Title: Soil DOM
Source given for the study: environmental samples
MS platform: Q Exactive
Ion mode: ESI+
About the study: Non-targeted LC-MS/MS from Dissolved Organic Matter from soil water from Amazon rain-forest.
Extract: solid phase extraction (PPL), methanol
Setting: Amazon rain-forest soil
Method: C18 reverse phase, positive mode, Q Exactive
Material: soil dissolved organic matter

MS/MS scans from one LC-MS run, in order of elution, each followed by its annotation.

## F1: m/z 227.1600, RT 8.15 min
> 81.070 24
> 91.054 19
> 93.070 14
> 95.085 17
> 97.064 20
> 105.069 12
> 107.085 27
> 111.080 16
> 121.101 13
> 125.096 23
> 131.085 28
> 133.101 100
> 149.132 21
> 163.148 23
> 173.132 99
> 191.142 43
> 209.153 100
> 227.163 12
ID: The ion is C13H23O3+.
Fragment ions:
- 81.070 = C6H9+
- 91.054 = C7H7+
- 93.070 = C7H9+
- 95.085 = C7H11+
- 97.064 = C6H9O+
- 105.069 = C8H9+
- 107.085 = C8H11+
- 111.080 = C7H11O+
- 121.101 = C9H13+
- 125.096 = C8H13O+
- 131.085 = C10H11+ (C3H12O3 lost)
- 133.101 = C10H13+ (C3H10O3 lost)
- 149.132 = C11H17+ (C2H6O3 lost)
- 163.148 = C12H19+ (CH2O2 + H2O lost)
- 173.132 = C13H17+ (3 H2O lost)
- 191.142 = C13H19O+ (2 H2O lost)
- 209.153 = C13H21O2+ (H2O lost)
- 227.163 = C13H23O3+ precursor

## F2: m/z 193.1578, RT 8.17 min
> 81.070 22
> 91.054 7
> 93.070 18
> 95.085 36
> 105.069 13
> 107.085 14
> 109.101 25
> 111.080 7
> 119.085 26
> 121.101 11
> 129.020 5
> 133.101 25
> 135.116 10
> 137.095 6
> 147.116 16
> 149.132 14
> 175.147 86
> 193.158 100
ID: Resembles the [M+H-2H2O]+ spectrum of 12-Hydroxy lauric acid (O=C(O)CCCCCCCCCCCO, m/z 181.1587); the precursor differs by +C. That gives C13H21O+. The link is tentative.
Fragment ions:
- 81.070 = C6H9+
- 91.054 = C7H7+
- 93.070 = C7H9+
- 95.085 = C7H11+ (C6H10O lost)
- 105.069 = C8H9+ (C5H12O lost)
- 107.085 = C8H11+ (C5H10O lost)
- 109.101 = C8H13+ (C5H8O lost)
- 111.080 = C7H11O+ (C6H10 lost)
- 119.085 = C9H11+ (C4H10O lost)
- 121.101 = C9H13+ (C4H8O lost)
- 133.101 = C10H13+ (C3H8O lost)
- 135.116 = C10H15+ (C3H6O lost)
- 137.095 = C9H13O+ (C4H8 lost)
- 147.116 = C11H15+ (C2H6O lost)
- 149.132 = C11H17+ (C2H4O lost)
- 175.147 = C13H19+ (H2O lost)
- 193.158 = C13H21O+ precursor

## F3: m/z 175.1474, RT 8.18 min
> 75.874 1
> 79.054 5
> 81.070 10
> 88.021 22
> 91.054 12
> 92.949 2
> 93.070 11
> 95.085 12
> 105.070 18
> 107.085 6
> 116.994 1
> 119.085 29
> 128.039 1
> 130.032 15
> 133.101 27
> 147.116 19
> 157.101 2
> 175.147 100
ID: The ion is C13H19+. Possibly formed in the source.
Fragment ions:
- 79.054 = C6H7+ (C7H12 lost)
- 81.070 = C6H9+ (C7H10 lost)
- 91.054 = C7H7+ (C6H12 lost)
- 93.070 = C7H9+ (C6H10 lost)
- 95.085 = C7H11+ (C6H8 lost)
- 105.070 = C8H9+ (C5H10 lost)
- 107.085 = C8H11+ (C5H8 lost)
- 119.085 = C9H11+ (C4H8 lost)
- 133.101 = C10H13+ (C3H6 lost)
- 147.116 = C11H15+ (C2H4 lost)
- 175.147 = C13H19+ precursor

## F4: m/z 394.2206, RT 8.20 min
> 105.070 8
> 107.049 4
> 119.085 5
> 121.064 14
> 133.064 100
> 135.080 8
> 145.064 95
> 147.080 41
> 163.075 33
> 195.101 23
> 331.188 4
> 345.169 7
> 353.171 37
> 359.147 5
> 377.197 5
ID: C21H32NO6+; most likely C21H28O6 as [M+NH4]+. No structure assigned.
Fragment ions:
- 105.070 = C8H9+
- 107.049 = C7H7O+
- 119.085 = C9H11+
- 121.064 = C8H9O+
- 133.064 = C9H9O+
- 135.080 = C9H11O+
- 145.064 = C10H9O+
- 147.080 = C10H11O+
- 163.075 = C10H11O2+
- 195.101 = C11H15O3+
- 331.188 = C20H27O4+ (CH5NO2 lost)
- 345.169 = C20H25O5+ (CH7NO lost)

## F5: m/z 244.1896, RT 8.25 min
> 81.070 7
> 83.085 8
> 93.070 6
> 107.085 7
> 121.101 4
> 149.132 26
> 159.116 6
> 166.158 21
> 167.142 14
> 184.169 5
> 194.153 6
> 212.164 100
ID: C13H26NO3+; most likely C13H25NO3 as [M+H]+. No structure assigned. Class: Fatty Acyls.
Fragment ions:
- 81.070 = C6H9+
- 83.085 = C6H11+
- 93.070 = C7H9+
- 107.085 = C8H11+
- 121.101 = C9H13+
- 149.132 = C11H17+ (C2H9NO3 lost)
- 159.116 = C12H15+ (CH11NO3 lost)
- 166.158 = C11H20N+ (C2H6O3 lost)
- 167.142 = C11H19O+ (C2H7NO2 lost)
- 184.169 = C11H22NO+ (C2H4O2 lost)
- 194.153 = C12H20NO+ (CH6O2 lost)
- 212.164 = C12H22NO2+ (CH4O lost)

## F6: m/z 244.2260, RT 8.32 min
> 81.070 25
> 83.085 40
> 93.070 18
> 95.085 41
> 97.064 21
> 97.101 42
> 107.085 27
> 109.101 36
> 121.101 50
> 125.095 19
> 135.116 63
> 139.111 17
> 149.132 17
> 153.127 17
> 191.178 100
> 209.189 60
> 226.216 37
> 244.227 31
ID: The ion is C14H30NO2+.
Fragment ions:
- 81.070 = C6H9+
- 83.085 = C6H11+
- 93.070 = C7H9+
- 95.085 = C7H11+
- 97.064 = C6H9O+
- 97.101 = C7H13+
- 107.085 = C8H11+
- 109.101 = C8H13+
- 121.101 = C9H13+
- 125.095 = C8H13O+
- 149.132 = C11H17+ (C3H13NO2 lost)
- 191.178 = C14H23+ (2 H2O + NH3 lost)
- 209.189 = C14H25O+ (H2O + NH3 lost)
- 226.216 = C14H28NO+ (H2O lost)
- 244.227 = C14H30NO2+ precursor
Candidates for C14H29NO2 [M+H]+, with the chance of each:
- 20% 3-hydroxytetradecanamide, CCCCCCCCCCCC(O)CC(N)=O
- 80% none of these

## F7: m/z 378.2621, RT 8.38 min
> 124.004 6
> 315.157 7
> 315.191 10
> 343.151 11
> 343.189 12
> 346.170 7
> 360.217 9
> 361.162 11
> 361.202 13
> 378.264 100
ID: No annotation.

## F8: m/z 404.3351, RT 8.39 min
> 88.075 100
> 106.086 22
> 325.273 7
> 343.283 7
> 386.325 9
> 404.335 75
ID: C22H46NO5+; most likely C22H45NO5 as [M+H]+. No structure assigned.
Fragment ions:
- 88.075 = C4H10NO+
- 106.086 = C4H12NO2+
- 325.273 = C20H37O3+ (C2H9NO2 lost)
- 343.283 = C20H39O4+ (C2H7NO lost)
- 386.325 = C22H44NO4+ (H2O lost)
- 404.335 = C22H46NO5+ precursor
Candidates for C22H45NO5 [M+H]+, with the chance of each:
- 15% CCCCCCCCC(O)C(O)CCCCCCCC(=O)N(CCO)CCO (in silico)
- 85% none of these

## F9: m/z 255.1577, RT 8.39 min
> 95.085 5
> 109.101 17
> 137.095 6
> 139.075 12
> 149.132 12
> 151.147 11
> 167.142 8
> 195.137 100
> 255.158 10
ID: The ion is C14H23O4+.
Fragment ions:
- 95.085 = C7H11+
- 109.101 = C8H13+
- 137.095 = C9H13O+
- 139.075 = C8H11O2+
- 149.132 = C11H17+
- 151.147 = C11H19+
- 167.142 = C11H19O+ (C3H4O3 lost)
- 195.137 = C12H19O2+ (C2H4O2 lost)
- 255.158 = C14H23O4+ precursor

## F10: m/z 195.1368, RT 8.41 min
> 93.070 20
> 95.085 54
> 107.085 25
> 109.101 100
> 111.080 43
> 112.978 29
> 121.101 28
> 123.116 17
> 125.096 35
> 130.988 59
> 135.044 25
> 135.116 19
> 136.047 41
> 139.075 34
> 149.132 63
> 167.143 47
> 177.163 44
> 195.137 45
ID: The ion is C12H19O2+.
Fragment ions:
- 93.070 = C7H9+
- 95.085 = C7H11+
- 107.085 = C8H11+ (C4H8O2 lost)
- 109.101 = C8H13+ (C4H6O2 lost)
- 111.080 = C7H11O+ (C5H8O lost)
- 121.101 = C9H13+ (C3H6O2 lost)
- 123.116 = C9H15+ (C3H4O2 lost)
- 125.096 = C8H13O+ (C4H6O lost)
- 135.116 = C10H15+ (C2H4O2 lost)
- 139.075 = C8H11O2+ (C4H8 lost)
- 149.132 = C11H17+ (CH2O2 lost)
- 167.143 = C11H19O+ (CO lost)
- 195.137 = C12H19O2+ precursor

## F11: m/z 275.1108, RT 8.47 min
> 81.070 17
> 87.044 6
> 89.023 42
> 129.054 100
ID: Ion formula probably C12H19O7+. Another ion of the same compound would help confirm this.
Fragment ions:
- 81.070 = C6H9+
- 87.044 = C4H7O2+
- 89.023 = C3H5O3+
- 129.054 = C6H9O3+

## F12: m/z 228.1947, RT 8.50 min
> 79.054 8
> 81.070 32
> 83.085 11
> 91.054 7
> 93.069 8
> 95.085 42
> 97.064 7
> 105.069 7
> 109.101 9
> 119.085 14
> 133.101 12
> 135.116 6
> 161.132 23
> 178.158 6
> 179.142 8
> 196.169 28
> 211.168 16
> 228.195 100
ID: C13H26NO2+; most likely C13H25NO2 as [M+H]+. No structure assigned.
Fragment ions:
- 79.054 = C6H7+
- 81.070 = C6H9+
- 83.085 = C6H11+
- 91.054 = C7H7+
- 93.069 = C7H9+
- 95.085 = C7H11+
- 97.064 = C6H9O+
- 105.069 = C8H9+
- 109.101 = C8H13+
- 119.085 = C9H11+
- 133.101 = C10H13+ (C3H13NO2 lost)
- 135.116 = C10H15+ (C3H11NO2 lost)
- 161.132 = C12H17+ (CH9NO2 lost)
- 178.158 = C12H20N+ (CH6O2 lost)
- 179.142 = C12H19O+ (CH7NO lost)
- 196.169 = C12H22NO+ (CH4O lost)
- 211.168 = C13H23O2+ (NH3 lost)
- 228.195 = C13H26NO2+ precursor

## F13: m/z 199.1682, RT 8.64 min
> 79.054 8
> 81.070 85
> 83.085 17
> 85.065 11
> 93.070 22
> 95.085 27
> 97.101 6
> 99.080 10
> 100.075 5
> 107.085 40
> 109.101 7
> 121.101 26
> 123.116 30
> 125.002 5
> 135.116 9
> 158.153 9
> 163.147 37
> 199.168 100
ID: The ion is C12H23O2+.
Fragment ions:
- 79.054 = C6H7+
- 81.070 = C6H9+
- 83.085 = C6H11+
- 85.065 = C5H9O+
- 93.070 = C7H9+
- 95.085 = C7H11+
- 97.101 = C7H13+
- 99.080 = C6H11O+
- 107.085 = C8H11+ (C4H12O2 lost)
- 109.101 = C8H13+ (C4H10O2 lost)
- 121.101 = C9H13+ (C3H10O2 lost)
- 123.116 = C9H15+ (C3H8O2 lost)
- 135.116 = C10H15+ (C2H8O2 lost)
- 163.147 = C12H19+ (2 H2O lost)
- 199.168 = C12H23O2+ precursor

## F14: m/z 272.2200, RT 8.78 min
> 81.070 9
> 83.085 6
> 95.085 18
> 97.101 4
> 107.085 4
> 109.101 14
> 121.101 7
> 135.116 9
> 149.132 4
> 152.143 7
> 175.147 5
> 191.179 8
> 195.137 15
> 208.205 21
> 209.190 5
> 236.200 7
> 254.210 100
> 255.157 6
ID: C15H30NO3+; most likely C15H29NO3 as [M+H]+. No structure assigned.
Fragment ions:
- 81.070 = C6H9+
- 83.085 = C6H11+
- 95.085 = C7H11+
- 97.101 = C7H13+
- 107.085 = C8H11+
- 109.101 = C8H13+
- 121.101 = C9H13+
- 135.116 = C10H15+
- 149.132 = C11H17+
- 152.143 = C10H18N+
- 175.147 = C13H19+ (C2H11NO3 lost)
- 191.179 = C14H23+ (CH7NO3 lost)
- 195.137 = C12H19O2+ (C3H11NO lost)
- 208.205 = C14H26N+ (CH2O2 + H2O lost)
- 209.190 = C14H25O+ (CH5NO2 lost)
- 236.200 = C15H26NO+ (2 H2O lost)
- 254.210 = C15H28NO2+ (H2O lost)
Candidates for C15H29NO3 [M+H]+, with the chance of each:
- 16% 15-amino-15-oxopentadecanoic acid, NC(=O)CCCCCCCCCCCCCC(=O)O (in silico)
- 84% none of these

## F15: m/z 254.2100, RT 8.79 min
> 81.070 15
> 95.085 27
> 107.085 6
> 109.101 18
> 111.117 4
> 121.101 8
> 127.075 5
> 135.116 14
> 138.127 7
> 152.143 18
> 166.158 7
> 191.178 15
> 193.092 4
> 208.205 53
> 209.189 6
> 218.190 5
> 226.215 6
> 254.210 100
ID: The ion is C15H28NO2+.
Fragment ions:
- 81.070 = C6H9+
- 95.085 = C7H11+
- 107.085 = C8H11+
- 109.101 = C8H13+
- 111.117 = C8H15+
- 121.101 = C9H13+
- 127.075 = C7H11O2+
- 135.116 = C10H15+
- 138.127 = C9H16N+
- 152.143 = C10H18N+
- 166.158 = C11H20N+ (C4H8O2 lost)
- 191.178 = C14H23+ (CH5NO2 lost)
- 208.205 = C14H26N+ (CH2O2 lost)
- 209.189 = C14H25O+ (CH3NO lost)
- 218.190 = C15H24N+ (2 H2O lost)
- 226.215 = C14H28NO+ (CO lost)
- 254.210 = C15H28NO2+ precursor

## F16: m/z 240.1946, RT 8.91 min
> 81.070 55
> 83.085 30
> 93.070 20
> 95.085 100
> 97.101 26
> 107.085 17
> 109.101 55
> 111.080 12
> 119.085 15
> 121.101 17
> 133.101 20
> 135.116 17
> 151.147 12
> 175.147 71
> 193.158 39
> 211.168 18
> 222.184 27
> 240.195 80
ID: The ion is C14H26NO2+.
Fragment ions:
- 81.070 = C6H9+
- 83.085 = C6H11+
- 93.070 = C7H9+
- 95.085 = C7H11+
- 97.101 = C7H13+
- 107.085 = C8H11+
- 109.101 = C8H13+
- 111.080 = C7H11O+
- 119.085 = C9H11+
- 121.101 = C9H13+
- 135.116 = C10H15+
- 151.147 = C11H19+ (C3H7NO2 lost)
- 175.147 = C13H19+ (CH7NO2 lost)
- 193.158 = C13H21O+ (CH5NO lost)
- 211.168 = C13H23O2+ (CH3N lost)
- 222.184 = C14H24NO+ (H2O lost)
- 240.195 = C14H26NO2+ precursor

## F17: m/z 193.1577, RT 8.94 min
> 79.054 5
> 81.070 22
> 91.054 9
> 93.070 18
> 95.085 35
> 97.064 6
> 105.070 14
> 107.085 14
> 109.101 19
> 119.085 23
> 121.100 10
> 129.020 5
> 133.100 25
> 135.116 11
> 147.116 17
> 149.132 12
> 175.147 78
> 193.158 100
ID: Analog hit: FA 14:1 | [M+H-H2O]+ | delta -16.0313 | -CH4. Ion formula C13H21O+. The scaffold is a hypothesis. May be an in-source fragment of F16.
Fragment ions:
- 79.054 = C6H7+
- 81.070 = C6H9+
- 91.054 = C7H7+
- 93.070 = C7H9+
- 95.085 = C7H11+ (C6H10O lost)
- 97.064 = C6H9O+ (C7H12 lost)
- 105.070 = C8H9+ (C5H12O lost)
- 107.085 = C8H11+ (C5H10O lost)
- 109.101 = C8H13+ (C5H8O lost)
- 119.085 = C9H11+ (C4H10O lost)
- 121.100 = C9H13+ (C4H8O lost)
- 133.100 = C10H13+ (C3H8O lost)
- 135.116 = C10H15+ (C3H6O lost)
- 147.116 = C11H15+ (C2H6O lost)
- 149.132 = C11H17+ (C2H4O lost)
- 175.147 = C13H19+ (H2O lost)
- 193.158 = C13H21O+ precursor

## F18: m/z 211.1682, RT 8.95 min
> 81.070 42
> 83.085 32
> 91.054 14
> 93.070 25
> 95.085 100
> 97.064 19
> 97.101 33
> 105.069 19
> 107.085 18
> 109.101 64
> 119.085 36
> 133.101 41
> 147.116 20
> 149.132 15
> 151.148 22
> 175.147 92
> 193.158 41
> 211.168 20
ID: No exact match. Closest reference: 3-hydroxylauric acid, CCCCCCCCCC(O)CC(=O)O ([M+H-H2O]+ 199.1693), shifted by +12.0000 (+C). Ion formula C13H23O2+. The formula is firmer than the structure. Co-elutes with F16, which gives this ion as a fragment: possibly formed in the source.
Fragment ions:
- 81.070 = C6H9+
- 83.085 = C6H11+
- 91.054 = C7H7+
- 93.070 = C7H9+
- 95.085 = C7H11+
- 97.064 = C6H9O+
- 97.101 = C7H13+
- 105.069 = C8H9+
- 107.085 = C8H11+
- 109.101 = C8H13+
- 133.101 = C10H13+ (C3H10O2 lost)
- 147.116 = C11H15+ (C2H8O2 lost)
- 149.132 = C11H17+ (C2H6O2 lost)
- 151.148 = C11H19+ (C2H4O2 lost)
- 175.147 = C13H19+ (2 H2O lost)
- 193.158 = C13H21O+ (H2O lost)
- 211.168 = C13H23O2+ precursor

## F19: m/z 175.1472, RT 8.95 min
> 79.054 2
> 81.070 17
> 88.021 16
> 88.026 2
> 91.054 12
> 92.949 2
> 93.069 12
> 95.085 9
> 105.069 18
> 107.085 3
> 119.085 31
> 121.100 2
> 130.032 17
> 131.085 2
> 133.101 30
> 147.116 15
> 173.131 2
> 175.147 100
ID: The ion is C13H19+. Co-elutes with F16, which gives this ion as a fragment: possibly formed in the source.
Fragment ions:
- 79.054 = C6H7+ (C7H12 lost)
- 81.070 = C6H9+ (C7H10 lost)
- 91.054 = C7H7+ (C6H12 lost)
- 93.069 = C7H9+ (C6H10 lost)
- 95.085 = C7H11+ (C6H8 lost)
- 105.069 = C8H9+ (C5H10 lost)
- 107.085 = C8H11+ (C5H8 lost)
- 119.085 = C9H11+ (C4H8 lost)
- 121.100 = C9H13+ (C4H6 lost)
- 131.085 = C10H11+ (C3H8 lost)
- 133.101 = C10H13+ (C3H6 lost)
- 147.116 = C11H15+ (C2H4 lost)
- 175.147 = C13H19+ precursor

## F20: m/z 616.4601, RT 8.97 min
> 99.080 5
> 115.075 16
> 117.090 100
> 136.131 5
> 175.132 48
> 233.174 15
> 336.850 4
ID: [M+NH4]+ of C30H62O11: PPG (10), CC(O)COC(C)COC(C)COC(C)COC(C)COC(C)COC(C)COC(C)COC(C)COC(C)CO, or an isomer much like it. Class: Organooxygen compounds.
Fragment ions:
- 99.080 = C6H11O+
- 115.075 = C6H11O2+
- 117.090 = C6H13O2+
- 175.132 = C9H19O3+
- 233.174 = C12H25O4+
Candidates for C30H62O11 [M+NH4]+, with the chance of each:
- 47% PPG (10), CC(O)COC(C)COC(C)COC(C)COC(C)COC(C)COC(C)COC(C)COC(C)COC(C)CO
- 10% CC(O)COC(C)COC(C)COC(C)COC(C)COCC(C)OCC(C)OCC(C)OCC(C)OCC(C)O
- 43% none of these

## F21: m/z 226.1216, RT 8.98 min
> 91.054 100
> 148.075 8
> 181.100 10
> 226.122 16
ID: The ion is C15H16NO+.
Fragment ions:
- 91.054 = C7H7+
- 148.075 = C9H10NO+ (C6H6 lost)
- 181.100 = C14H13+ (CH3NO lost)
- 226.122 = C15H16NO+ precursor

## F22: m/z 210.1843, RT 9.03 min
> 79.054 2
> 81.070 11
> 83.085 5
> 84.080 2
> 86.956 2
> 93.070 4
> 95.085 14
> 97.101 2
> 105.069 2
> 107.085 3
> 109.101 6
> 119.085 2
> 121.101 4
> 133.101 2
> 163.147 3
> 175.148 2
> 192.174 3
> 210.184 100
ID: The ion is C13H24NO+.
Fragment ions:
- 79.054 = C6H7+
- 81.070 = C6H9+
- 83.085 = C6H11+
- 84.080 = C5H10N+
- 93.070 = C7H9+
- 95.085 = C7H11+
- 97.101 = C7H13+
- 105.069 = C8H9+
- 107.085 = C8H11+
- 109.101 = C8H13+
- 121.101 = C9H13+ (C4H11NO lost)
- 133.101 = C10H13+ (C3H11NO lost)
- 163.147 = C12H19+ (CH5NO lost)
- 175.148 = C13H19+ (H2O + NH3 lost)
- 192.174 = C13H22N+ (H2O lost)
- 210.184 = C13H24NO+ precursor

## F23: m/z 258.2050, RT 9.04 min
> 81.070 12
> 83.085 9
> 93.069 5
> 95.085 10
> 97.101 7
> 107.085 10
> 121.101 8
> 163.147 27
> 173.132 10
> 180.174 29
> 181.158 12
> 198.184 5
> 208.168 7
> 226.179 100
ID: The ion is C14H28NO3+. Class: Fatty Acyls.
Fragment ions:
- 81.070 = C6H9+
- 83.085 = C6H11+
- 93.069 = C7H9+
- 95.085 = C7H11+
- 97.101 = C7H13+
- 107.085 = C8H11+
- 121.101 = C9H13+
- 163.147 = C12H19+ (C2H9NO3 lost)
- 173.132 = C13H17+ (CH11NO3 lost)
- 180.174 = C12H22N+ (C2H6O3 lost)
- 181.158 = C12H21O+ (C2H7NO2 lost)
- 198.184 = C12H24NO+ (C2H4O2 lost)
- 208.168 = C13H22NO+ (CH6O2 lost)
- 226.179 = C13H24NO2+ (CH4O lost)

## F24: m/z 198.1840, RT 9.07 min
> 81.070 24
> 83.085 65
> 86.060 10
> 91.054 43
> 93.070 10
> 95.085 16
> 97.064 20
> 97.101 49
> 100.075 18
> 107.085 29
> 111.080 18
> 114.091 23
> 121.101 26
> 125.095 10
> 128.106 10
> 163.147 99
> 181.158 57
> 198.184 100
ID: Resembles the [M+H-H2O]+ spectrum of 3-hydroxylauric acid (CCCCCCCCCC(O)CC(=O)O, m/z 199.1693); the precursor differs by +HN -O. That gives C12H24NO+. Likely change: O replaced by NH (such as acid to amide).
Fragment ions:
- 81.070 = C6H9+
- 83.085 = C6H11+
- 86.060 = C4H8NO+
- 93.070 = C7H9+
- 95.085 = C7H11+
- 97.064 = C6H9O+
- 97.101 = C7H13+
- 100.075 = C5H10NO+ (C7H14 lost)
- 107.085 = C8H11+ (C4H13NO lost)
- 111.080 = C7H11O+ (C5H13N lost)
- 114.091 = C6H12NO+ (C6H12 lost)
- 121.101 = C9H13+ (C3H11NO lost)
- 125.095 = C8H13O+ (C4H11N lost)
- 128.106 = C7H14NO+ (C5H10 lost)
- 163.147 = C12H19+ (H2O + NH3 lost)
- 181.158 = C12H21O+ (NH3 lost)
- 198.184 = C12H24NO+ precursor

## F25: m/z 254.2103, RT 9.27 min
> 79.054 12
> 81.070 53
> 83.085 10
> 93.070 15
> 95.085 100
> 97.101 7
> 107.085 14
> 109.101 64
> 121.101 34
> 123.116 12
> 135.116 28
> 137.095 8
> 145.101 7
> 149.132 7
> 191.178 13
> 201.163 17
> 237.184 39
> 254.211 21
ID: The ion is C15H28NO2+.
Fragment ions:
- 79.054 = C6H7+
- 81.070 = C6H9+
- 83.085 = C6H11+
- 93.070 = C7H9+
- 95.085 = C7H11+
- 97.101 = C7H13+
- 107.085 = C8H11+
- 109.101 = C8H13+
- 121.101 = C9H13+
- 123.116 = C9H15+
- 135.116 = C10H15+
- 137.095 = C9H13O+
- 149.132 = C11H17+
- 191.178 = C14H23+ (CH5NO2 lost)
- 201.163 = C15H21+ (2 H2O + NH3 lost)
- 237.184 = C15H25O2+ (NH3 lost)
- 254.211 = C15H28NO2+ precursor

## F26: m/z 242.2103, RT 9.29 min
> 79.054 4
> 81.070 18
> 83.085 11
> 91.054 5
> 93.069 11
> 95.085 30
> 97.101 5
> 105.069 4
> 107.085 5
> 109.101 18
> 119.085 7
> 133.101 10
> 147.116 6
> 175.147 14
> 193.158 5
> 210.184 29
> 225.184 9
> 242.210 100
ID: The ion is C14H28NO2+.
Fragment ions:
- 79.054 = C6H7+
- 81.070 = C6H9+
- 83.085 = C6H11+
- 91.054 = C7H7+
- 93.069 = C7H9+
- 95.085 = C7H11+
- 97.101 = C7H13+
- 105.069 = C8H9+
- 107.085 = C8H11+
- 109.101 = C8H13+
- 119.085 = C9H11+
- 133.101 = C10H13+
- 147.116 = C11H15+ (C3H13NO2 lost)
- 175.147 = C13H19+ (CH9NO2 lost)
- 193.158 = C13H21O+ (CH7NO lost)
- 210.184 = C13H24NO+ (CH4O lost)
- 225.184 = C14H25O2+ (NH3 lost)
- 242.210 = C14H28NO2+ precursor

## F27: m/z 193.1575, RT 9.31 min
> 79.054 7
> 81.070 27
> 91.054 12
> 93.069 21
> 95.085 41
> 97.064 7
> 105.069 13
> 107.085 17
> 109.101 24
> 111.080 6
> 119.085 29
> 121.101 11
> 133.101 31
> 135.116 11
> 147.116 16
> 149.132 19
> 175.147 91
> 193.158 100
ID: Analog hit: FA 14:1 | [M+H-H2O]+ | delta -16.0313 | -CH4. That gives C13H21O+. The scaffold is a hypothesis.
Fragment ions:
- 79.054 = C6H7+
- 81.070 = C6H9+
- 91.054 = C7H7+
- 93.069 = C7H9+
- 95.085 = C7H11+ (C6H10O lost)
- 97.064 = C6H9O+ (C7H12 lost)
- 105.069 = C8H9+ (C5H12O lost)
- 107.085 = C8H11+ (C5H10O lost)
- 109.101 = C8H13+ (C5H8O lost)
- 111.080 = C7H11O+ (C6H10 lost)
- 119.085 = C9H11+ (C4H10O lost)
- 121.101 = C9H13+ (C4H8O lost)
- 133.101 = C10H13+ (C3H8O lost)
- 135.116 = C10H15+ (C3H6O lost)
- 147.116 = C11H15+ (C2H6O lost)
- 149.132 = C11H17+ (C2H4O lost)
- 175.147 = C13H19+ (H2O lost)
- 193.158 = C13H21O+ precursor

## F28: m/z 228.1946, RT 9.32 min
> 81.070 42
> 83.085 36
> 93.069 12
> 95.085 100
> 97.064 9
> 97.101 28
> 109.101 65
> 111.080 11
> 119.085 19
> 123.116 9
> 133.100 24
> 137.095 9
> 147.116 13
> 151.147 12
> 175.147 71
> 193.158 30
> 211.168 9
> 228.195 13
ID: The ion is C13H26NO2+.
Fragment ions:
- 81.070 = C6H9+
- 83.085 = C6H11+
- 93.069 = C7H9+
- 95.085 = C7H11+
- 97.064 = C6H9O+
- 97.101 = C7H13+
- 109.101 = C8H13+
- 111.080 = C7H11O+
- 119.085 = C9H11+
- 123.116 = C9H15+
- 133.100 = C10H13+ (C3H13NO2 lost)
- 147.116 = C11H15+ (C2H11NO2 lost)
- 151.147 = C11H19+ (C2H7NO2 lost)
- 175.147 = C13H19+ (2 H2O + NH3 lost)
- 193.158 = C13H21O+ (H2O + NH3 lost)
- 211.168 = C13H23O2+ (NH3 lost)
- 228.195 = C13H26NO2+ precursor

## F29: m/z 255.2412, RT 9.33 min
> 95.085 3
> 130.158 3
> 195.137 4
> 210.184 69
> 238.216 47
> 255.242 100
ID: The ion is C15H31N2O+.
Fragment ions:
- 95.085 = C7H11+
- 130.158 = C8H20N+
- 210.184 = C13H24NO+ (C2H7N lost)
- 238.216 = C15H28NO+ (NH3 lost)
- 255.242 = C15H31N2O+ precursor
